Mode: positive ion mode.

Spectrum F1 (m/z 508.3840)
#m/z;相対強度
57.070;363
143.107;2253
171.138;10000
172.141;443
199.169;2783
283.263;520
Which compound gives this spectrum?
Likely formula C26H50O8 ([M+NH4]+, ion C26H54NO8+). It comes off at 7.7 min.
Peak assignments: 283.263 C18H35O2+ | 199.169 C12H23O2+ | 171.138 C10H19O2+ | 143.107 C8H15O2+
Chance of each structure for C26H50O8 [M+NH4]+: 0.27 CCCCCCCCCC(=O)OCCOCCOCCOCCOCCOC(=O)CCCCC | 0.19 CCCCCCCCCCCCCCCC(=O)OCCOCCOCCOCCOCC(=O)O | 0.06 CCCCCCCC(=O)OCCOCCOCCOCCOCCOC(=O)CCCCCCC | 0.48 something else

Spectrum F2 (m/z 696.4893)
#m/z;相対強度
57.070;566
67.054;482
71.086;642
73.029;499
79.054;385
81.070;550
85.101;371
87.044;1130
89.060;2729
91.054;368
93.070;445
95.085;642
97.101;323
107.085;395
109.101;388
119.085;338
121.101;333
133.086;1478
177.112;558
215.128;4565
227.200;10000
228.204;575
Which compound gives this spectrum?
Likely formula C35H66O12 ([M+NH4]+, ion C35H70NO12+). It comes off at 7.4 min.
Peak assignments: 227.200 C14H27O2+ | 215.128 C11H19O4+ | 177.112 C8H17O4+ | 95.085 C7H11+ | 93.070 C7H9+ | 89.060 C4H9O2+ | 87.044 C4H7O2+ | 81.070 C6H9+ | 73.029 C3H5O2+ | 71.086 C5H11+ | 67.054 C5H7+ | 57.070 C4H9+
Chance of each structure for C35H66O12 [M+NH4]+: 0.14 CCCCCCCCCCCC(=O)OCCOCCOCCOCCOCCOCCOCCOC(=O)CCCCCCCC(=O)O (in silico) | 0.04 C#CCOCCOCCOCCOCCOCCOCCOCCOCCOCCOCCOC(=O)CCCCCCCCCCC | 0.82 something else

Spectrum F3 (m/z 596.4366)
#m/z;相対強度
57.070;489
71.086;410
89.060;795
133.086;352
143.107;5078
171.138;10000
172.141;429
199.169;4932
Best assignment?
Likely formula C30H58O10 ([M+NH4]+, ion C30H62NO10+). It comes off at 7.6 min.
Peak assignments: 199.169 C12H23O2+ | 171.138 C10H19O2+ | 143.107 C8H15O2+ | 89.060 C4H9O2+ | 71.086 C5H11+ | 57.070 C4H9+
Chance of each structure for C30H58O10 [M+NH4]+: 0.48 CCCCCCCCCC(=O)OCCOCCOCCOCCOCCOCCOCCOC(=O)CCCCC | 0.15 CCCCCCCC(=O)OCCOCCOCCOCCOCCOCCOCCOC(=O)CCCCCCC | 0.05 CCCCC(CC)C(=O)OCCOCCOCCOCCOCCOCCOCCOC(=O)C(CC)CCCC | 0.05 CCCCCCCC(=O)OCCOCCOCCOCCOCCOCCOCCOC(=O)C(CC)CCCC | 0.27 something else

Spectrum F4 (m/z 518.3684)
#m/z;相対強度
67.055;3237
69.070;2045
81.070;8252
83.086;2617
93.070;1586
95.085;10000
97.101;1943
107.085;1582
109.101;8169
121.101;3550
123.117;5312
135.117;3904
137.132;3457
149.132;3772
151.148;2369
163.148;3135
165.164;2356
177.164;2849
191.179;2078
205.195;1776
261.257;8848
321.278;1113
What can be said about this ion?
Likely formula C27H48O8 ([M+NH4]+, ion C27H52NO8+). Class: Carboxylic acids and derivatives. It comes off at 7.5 min.
Peak assignments: 321.278 C21H37O2+ | 261.257 C19H33+ | 205.195 C15H25+ | 191.179 C14H23+ | 177.164 C13H21+ | 165.164 C12H21+ | 163.148 C12H19+ | 151.148 C11H19+ | 149.132 C11H17+ | 137.132 C10H17+ | 135.117 C10H15+ | 123.117 C9H15+ | 121.101 C9H13+ | 109.101 C8H13+ | 107.085 C8H11+ | 97.101 C7H13+ | 95.085 C7H11+ | 93.070 C7H9+ | 83.086 C6H11+ | 81.070 C6H9+ | 69.070 C5H9+ | 67.055 C5H7+

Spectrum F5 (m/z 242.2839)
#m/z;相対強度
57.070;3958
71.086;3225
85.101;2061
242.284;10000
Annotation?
Ion formula C16H36N+; adduct and structure open. Class: Organonitrogen compounds. It comes off at 7.4 min.
Peak assignments: 242.284 precursor | 85.101 C6H13+ | 71.086 C5H11+ | 57.070 C4H9+

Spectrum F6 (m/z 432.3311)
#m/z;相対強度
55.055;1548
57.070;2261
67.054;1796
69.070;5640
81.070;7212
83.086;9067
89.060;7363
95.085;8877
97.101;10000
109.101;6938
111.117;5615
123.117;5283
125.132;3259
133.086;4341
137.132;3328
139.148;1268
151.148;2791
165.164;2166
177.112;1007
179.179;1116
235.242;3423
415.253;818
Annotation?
Likely formula C23H42O6 ([M+NH4]+, ion C23H46NO6+). It comes off at 7.6 min.
Peak assignments: 235.242 C17H31+ | 179.179 C13H23+ | 165.164 C12H21+ | 151.148 C11H19+ | 139.148 C10H19+ | 137.132 C10H17+ | 125.132 C9H17+ | 123.117 C9H15+ | 111.117 C8H15+ | 109.101 C8H13+ | 97.101 C7H13+ | 95.085 C7H11+ | 83.086 C6H11+ | 81.070 C6H9+ | 69.070 C5H9+ | 67.054 C5H7+ | 57.070 C4H9+ | 55.055 C4H7+

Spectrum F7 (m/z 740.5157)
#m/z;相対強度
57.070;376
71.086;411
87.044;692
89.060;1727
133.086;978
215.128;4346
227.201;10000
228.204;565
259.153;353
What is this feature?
Likely formula C37H70O13 ([M+NH4]+, ion C37H74NO13+). Class: Fatty Acyls. It comes off at 7.3 min.
Peak assignments: 227.201 C14H27O2+ | 215.128 C11H19O4+ | 89.060 C4H9O2+ | 87.044 C4H7O2+ | 71.086 C5H11+
Chance of each structure for C37H70O13 [M+NH4]+: 0.15 CCCCCCCCCCCC(=O)OCCOCCOCCOCCOCCOCCOCCOCCOC(=O)CCCCCCCC(=O)O (in silico) | 0.03 C#CCOCCOCCOCCOCCOCCOCCOCCOCCOCCOCCOCCOC(=O)CCCCCCCCCCC | 0.82 something else

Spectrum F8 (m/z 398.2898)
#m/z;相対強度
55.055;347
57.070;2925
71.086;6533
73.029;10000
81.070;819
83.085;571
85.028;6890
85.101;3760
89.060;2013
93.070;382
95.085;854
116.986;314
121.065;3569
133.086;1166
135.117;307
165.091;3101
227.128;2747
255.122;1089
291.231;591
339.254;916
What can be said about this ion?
Lipid: CAR 15:2;O (C22H39NO5, [M+H]+). It comes off at 7.4 min.
Peak assignments: 339.254 C20H35O4+ (loss of C2H5NO) | 291.231 C19H31O2+ | 255.122 C13H19O5+ | 227.128 C12H19O4+ | 165.091 C10H13O2+ | 121.065 C8H9O+ | 95.085 C7H11+ | 85.101 C6H13+ | 85.028 C4H5O2+ | 83.085 C6H11+ | 81.070 C6H9+ | 73.029 C3H5O2+ | 71.086 C5H11+ | 57.070 C4H9+

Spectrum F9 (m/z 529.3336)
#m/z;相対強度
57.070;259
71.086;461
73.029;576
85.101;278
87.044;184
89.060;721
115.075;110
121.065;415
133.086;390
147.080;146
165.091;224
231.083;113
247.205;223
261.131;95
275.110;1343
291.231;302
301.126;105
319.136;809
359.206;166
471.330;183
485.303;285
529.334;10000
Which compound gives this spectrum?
Likely formula C26H50O9 ([M+Na]+, ion C26H50NaO9+). It comes off at 7.3 min.
Peak assignments: 529.334 precursor | 359.206 C18H31O7+ | 319.136 C12H24NaO8+ | 301.126 C12H22NaO7+ | 275.110 C10H20NaO7+ | 261.131 C10H22NaO6+ | 247.205 C17H27O+ | 231.083 C8H16NaO6+ | 165.091 C10H13O2+ | 147.080 C10H11O+ | 121.065 C8H9O+ | 115.075 C6H11O2+ | 89.060 C4H9O2+ | 87.044 C4H7O2+ | 85.101 C6H13+ | 73.029 C3H5O2+ | 71.086 C5H11+ | 57.070 C4H9+
Chance of each structure for C26H50O9 [M+Na]+: 0.22 CCCCCCCCCCCCCC(=O)OCCOCCOCCOCCOCCOCC(=O)O (in silico) | 0.78 something else

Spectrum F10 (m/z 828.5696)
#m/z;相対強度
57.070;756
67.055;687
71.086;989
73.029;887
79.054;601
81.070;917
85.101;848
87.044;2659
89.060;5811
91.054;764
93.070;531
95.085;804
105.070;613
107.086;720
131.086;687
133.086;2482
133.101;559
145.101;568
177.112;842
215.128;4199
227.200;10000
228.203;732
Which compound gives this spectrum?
Likely formula C41H78O15 ([M+NH4]+, ion C41H82NO15+). It comes off at 7.3 min.
Peak assignments: 227.200 C14H27O2+ | 215.128 C11H19O4+ | 177.112 C8H17O4+ | 145.101 C11H13+ | 131.086 C10H11+ | 107.086 C8H11+ | 105.070 C8H9+ | 95.085 C7H11+ | 93.070 C7H9+ | 91.054 C7H7+ | 89.060 C4H9O2+ | 87.044 C4H7O2+ | 85.101 C6H13+ | 81.070 C6H9+ | 79.054 C6H7+ | 73.029 C3H5O2+ | 71.086 C5H11+ | 67.055 C5H7+ | 57.070 C4H9+
Chance of each structure for C41H78O15 [M+NH4]+: 0.15 CCCCCCCCCCCC(=O)OCCOCCOCCOCCOCCOCCOCCOCCOCCOCCOC(=O)CCCCCCCC(=O)O (in silico) | 0.85 something else

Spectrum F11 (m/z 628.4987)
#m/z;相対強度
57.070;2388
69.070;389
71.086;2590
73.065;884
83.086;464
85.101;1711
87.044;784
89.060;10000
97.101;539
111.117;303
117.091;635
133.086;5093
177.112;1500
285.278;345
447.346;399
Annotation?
Level 3: related to the [M+NH4]+ ion of Polidocanol, CCCCCCCCCCCCOCCOCCOCCOCCOCCOCCOCCOCCOCCO, with +C2H4 (+28.0313 Da). 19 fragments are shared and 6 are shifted. That gives C32H66O10 ([M+NH4]+). Reads as C2H4 more (chain two carbons longer, or two methyls). It comes off at 7.6 min.
Peak assignments: 285.278 C18H37O2+ | 177.112 C8H17O4+ | 117.091 C6H13O2+ | 111.117 C8H15+ | 97.101 C7H13+ | 89.060 C4H9O2+ | 87.044 C4H7O2+ | 85.101 C6H13+ | 83.086 C6H11+ | 73.065 C4H9O+ | 71.086 C5H11+ | 69.070 C5H9+ | 57.070 C4H9+

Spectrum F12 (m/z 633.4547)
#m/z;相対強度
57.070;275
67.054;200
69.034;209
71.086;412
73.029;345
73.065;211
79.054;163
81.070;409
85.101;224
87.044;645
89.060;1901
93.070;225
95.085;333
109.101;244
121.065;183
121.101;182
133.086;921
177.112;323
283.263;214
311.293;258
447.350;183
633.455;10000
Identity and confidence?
Likely formula C32H66O10 ([M+Na]+, ion C32H66NaO10+). Class: Organooxygen compounds. This ion alone may not settle the call. It comes off at 7.6 min.
Peak assignments: 633.455 precursor | 311.293 C20H39O2+ | 283.263 C18H35O2+ | 177.112 C8H17O4+ | 121.101 C9H13+ | 121.065 C8H9O+ | 109.101 C8H13+ | 95.085 C7H11+ | 93.070 C7H9+ | 89.060 C4H9O2+ | 87.044 C4H7O2+ | 85.101 C6H13+ | 81.070 C6H9+ | 79.054 C6H7+ | 73.065 C4H9O+ | 73.029 C3H5O2+ | 71.086 C5H11+ | 69.034 C4H5O+ | 67.054 C5H7+ | 57.070 C4H9+

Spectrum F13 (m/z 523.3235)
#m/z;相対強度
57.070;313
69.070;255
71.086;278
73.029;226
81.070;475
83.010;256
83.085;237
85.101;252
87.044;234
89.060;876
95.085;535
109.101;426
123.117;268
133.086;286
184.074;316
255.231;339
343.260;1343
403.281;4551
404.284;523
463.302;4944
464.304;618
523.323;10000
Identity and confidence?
Likely formula C27H48O8 ([M+Na]+, ion C27H48NaO8+). It comes off at 7.4 min.
Peak assignments: 523.323 precursor | 463.302 C25H44NaO6+ (loss of C2H4O2) | 403.281 C23H40NaO4+ | 343.260 C21H36NaO2+ | 255.231 C16H31O2+ | 123.117 C9H15+ | 109.101 C8H13+ | 95.085 C7H11+ | 87.044 C4H7O2+ | 85.101 C6H13+ | 83.085 C6H11+ | 83.010 C2H4NaO2+ | 81.070 C6H9+ | 73.029 C3H5O2+ | 71.086 C5H11+ | 69.070 C5H9+ | 57.070 C4H9+
Chance of each structure for C27H48O8 [M+Na]+: 0.12 2,3-diacetyloxypropyl 12-acetyloxyoctadecanoate, CCCCCCC(CCCCCCCCCCC(=O)OCC(COC(C)=O)OC(C)=O)OC(C)=O | 0.88 something else

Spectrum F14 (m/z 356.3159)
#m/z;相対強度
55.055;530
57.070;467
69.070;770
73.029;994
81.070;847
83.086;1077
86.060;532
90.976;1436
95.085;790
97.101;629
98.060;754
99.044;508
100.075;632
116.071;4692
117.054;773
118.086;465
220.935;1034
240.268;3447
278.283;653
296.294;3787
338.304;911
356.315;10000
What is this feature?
Ion formula probably C21H42NO3+. It comes off at 7.4 min.
Peak assignments: 356.315 precursor | 338.304 C21H40NO2+ (loss of H2O) | 296.294 C19H38NO+ (loss of C2H4O2) | 278.283 C19H36N+ (loss of C2H6O3) | 240.268 C16H34N+ | 118.086 C5H12NO2+ | 117.054 C5H9O3+ | 116.071 C5H10NO2+ | 100.075 C5H10NO+ | 99.044 C5H7O2+ | 98.060 C5H8NO+ | 97.101 C7H13+ | 95.085 C7H11+ | 86.060 C4H8NO+ | 83.086 C6H11+ | 81.070 C6H9+ | 73.029 C3H5O2+ | 69.070 C5H9+ | 57.070 C4H9+ | 55.055 C4H7+

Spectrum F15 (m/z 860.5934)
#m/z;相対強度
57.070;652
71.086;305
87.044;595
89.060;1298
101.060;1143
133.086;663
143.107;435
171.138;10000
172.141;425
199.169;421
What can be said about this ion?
Likely formula C42H82O16 ([M+NH4]+, ion C42H86NO16+). It comes off at 7.3 min.
Peak assignments: 199.169 C12H23O2+ | 171.138 C10H19O2+ | 143.107 C8H15O2+ | 101.060 C5H9O2+ | 89.060 C4H9O2+ | 87.044 C4H7O2+ | 57.070 C4H9+
Chance of each structure for C42H82O16 [M+NH4]+: 0.16 CCCCC(CC)C(=O)OCCOCCOCCOCCOCCOCCOCCOCCOCCOCCOCCOCCOCCOC(=O)C(CC)CCCC | 0.12 CCCCCCCC(=O)OCCOCCOCCOCCOCCOCCOCCOCCOCCOCCOCCOCCOCCOC(=O)CCCCCCC | 0.04 CC(C)CCCCC(=O)OCCOCCOCCOCCOCCOCCOCCOCCOCCOCCOCCOCCOCCOC(=O)CCCCC(C)C | 0.04 CCCCCCCC(=O)OCCOCCOCCOCCOCCOCCOCCOCCOCCOCCOCCOCCOCCOC(=O)C(CC)CCCC (in silico) | 0.03 CCCCCCCCCC(=O)OCCOCCOCCOCCOCCOCCOCCOCCOCCOCCOCCOCCOCCOC(=O)CCCCC (in silico) | 0.61 something else

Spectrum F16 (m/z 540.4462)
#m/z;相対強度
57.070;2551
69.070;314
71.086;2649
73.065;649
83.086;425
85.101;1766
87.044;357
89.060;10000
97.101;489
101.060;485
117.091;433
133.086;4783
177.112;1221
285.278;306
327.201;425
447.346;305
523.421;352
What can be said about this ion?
Likely formula C28H58O8 ([M+NH4]+, ion C28H62NO8+). Class: Organooxygen compounds. It comes off at 7.6 min.
Peak assignments: 327.201 C14H31O8+ | 117.091 C6H13O2+ | 101.060 C5H9O2+ | 97.101 C7H13+ | 85.101 C6H13+ | 83.086 C6H11+ | 73.065 C4H9O+ | 71.086 C5H11+ | 57.070 C4H9+
Chance of each structure for C28H58O8 [M+NH4]+: 0.48 CCCCCCCCCCCCCCOCCOCCOCCOCCOCCOCCOCCO | 0.52 something else

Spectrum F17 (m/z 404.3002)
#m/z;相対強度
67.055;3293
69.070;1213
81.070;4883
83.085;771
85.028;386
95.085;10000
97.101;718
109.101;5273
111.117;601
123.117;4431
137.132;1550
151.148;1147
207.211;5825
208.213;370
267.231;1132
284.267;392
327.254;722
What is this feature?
Likely formula C21H38O6 ([M+NH4]+, ion C21H42NO6+). It comes off at 7.5 min.
Peak assignments: 327.254 C19H35O4+ (loss of C2H7NO2) | 267.231 C17H31O2+ | 207.211 C15H27+ | 151.148 C11H19+ | 137.132 C10H17+ | 123.117 C9H15+ | 111.117 C8H15+ | 109.101 C8H13+ | 97.101 C7H13+ | 95.085 C7H11+ | 83.085 C6H11+ | 81.070 C6H9+ | 69.070 C5H9+ | 67.055 C5H7+

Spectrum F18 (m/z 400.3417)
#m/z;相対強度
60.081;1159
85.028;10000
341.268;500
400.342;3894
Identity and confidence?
Ion formula C23H46NO4+; adduct and structure open. Class: Fatty Acyls. It comes off at 7.5 min.
Peak assignments: 400.342 precursor | 341.268 C20H37O4+ (loss of C3H9N) | 85.028 C4H5O2+ | 60.081 C3H10N+

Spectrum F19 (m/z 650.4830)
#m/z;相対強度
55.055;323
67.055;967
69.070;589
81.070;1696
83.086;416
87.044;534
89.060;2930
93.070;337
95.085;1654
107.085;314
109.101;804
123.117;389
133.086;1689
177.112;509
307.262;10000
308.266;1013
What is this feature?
Likely formula C34H64O10 ([M+NH4]+, ion C34H68NO10+). Class: Fatty Acyls. It comes off at 7.6 min.
Peak assignments: 307.262 C20H35O2+ | 109.101 C8H13+ | 95.085 C7H11+ | 87.044 C4H7O2+ | 83.086 C6H11+ | 81.070 C6H9+ | 69.070 C5H9+ | 67.055 C5H7+
Chance of each structure for C34H64O10 [M+NH4]+: 0.19 CCCCCC=CCC=CCCCCCCCC(=O)OCCOCCOCCOCCOCCOCCOCCOCCO (in silico) | 0.81 something else

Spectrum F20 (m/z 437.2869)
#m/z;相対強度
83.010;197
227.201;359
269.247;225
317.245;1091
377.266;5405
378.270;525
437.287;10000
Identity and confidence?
Likely formula C23H42O6 ([M+Na]+, ion C23H42NaO6+). Class: Fatty Acyls. It comes off at 7.6 min.
Peak assignments: 437.287 precursor | 377.266 C21H38NaO4+ (loss of C2H4O2) | 317.245 C19H34NaO2+ | 269.247 C17H33O2+ | 227.201 C14H27O2+
Chance of each structure for C23H42O6 [M+Na]+: 0.26 methyl 9,10-diacetyloxyoctadecanoate, CCCCCCCCC(OC(C)=O)C(CCCCCCCC(=O)OC)OC(C)=O | 0.04 methyl 9,13-diacetyloxyoctadecanoate, CCCCCC(CCCC(CCCCCCCC(=O)OC)OC(C)=O)OC(C)=O | 0.70 something else

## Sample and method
Organism or sample type: Homo sapiens
Acquired on: Q Exactive
Study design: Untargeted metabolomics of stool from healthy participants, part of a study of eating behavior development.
Clinical group: healthy
Method: C18 RP-UHPLC, Q Exactive, positive mode
Extract: ethanol-water (9:1)
Material: stool
Dataset: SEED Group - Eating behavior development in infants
Tags: Metabolomics
Accession: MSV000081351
